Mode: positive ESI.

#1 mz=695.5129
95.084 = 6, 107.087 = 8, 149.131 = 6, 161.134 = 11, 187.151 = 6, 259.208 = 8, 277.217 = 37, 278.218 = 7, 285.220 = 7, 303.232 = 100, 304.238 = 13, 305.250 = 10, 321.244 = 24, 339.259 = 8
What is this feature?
No confident match or formula. RT 198 s.

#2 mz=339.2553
79.055 = 42 = C6H7+, 81.070 = 27 = C6H9+, 91.056 = 37 = C7H7+, 93.066 = 24, 105.070 = 58 = C8H9+, 107.088 = 19, 119.086 = 19 = C9H11+, 133.101 = 27 = C10H13+, 147.119 = 27, 161.133 = 29 = C12H17+, 187.151 = 26, 277.217 = 47 = C18H29O2+ (C2H6O2 lost), 303.233 = 100 = C20H31O2+ (2 H2O lost), 304.234 = 23
Identity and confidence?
Composition C20H35O4+; not identified further. RT 200 s.
Candidates, with the chance of each: PGF1alpha (LMFA03010137), CCCCCC(O)C=CC1C(O)CC(O)C1CCCCCCC(=O)O as [M+H-H2O]+: 7% | CCCCCC1=CCC2C(CC(O)C2CCCCCCC(=O)O)O1 as [M+H]+: 3% | not listed: 90%

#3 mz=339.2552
79.054 = 55 = C6H7+, 81.070 = 66 = C6H9+, 91.054 = 36 = C7H7+, 93.069 = 57 = C7H9+, 95.085 = 38 = C7H11+, 105.070 = 81 = C8H9+, 109.101 = 40 = C8H13+, 119.085 = 43 = C9H11+, 133.101 = 45 = C10H13+, 145.102 = 39 = C11H13+, 161.133 = 75 = C12H17+, 241.199 = 37, 277.220 = 81, 303.233 = 100 = C20H31O2+ (2 H2O lost)
Annotation?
Composition C20H35O4+; not identified further. RT 199 s.
Candidates, with the chance of each: PGF1alpha (LMFA03010137), CCCCCC(O)C=CC1C(O)CC(O)C1CCCCCCC(=O)O as [M+H-H2O]+: 7% | CCCCCC1=CCC2C(CC(O)C2CCCCCCC(=O)O)O1 as [M+H]+: 3% | not listed: 90%

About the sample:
Mass spectrometer: Maxis II HD
Preparation in this study: Commercial lipid standards diluted in solvent, 5 uL injected, positive ion mode on a Maxis II HD qTOF.
Run details: method: positive mode, Maxis II HD qTOF; run type: standard
Study: Lipid standards and lipid mixtures
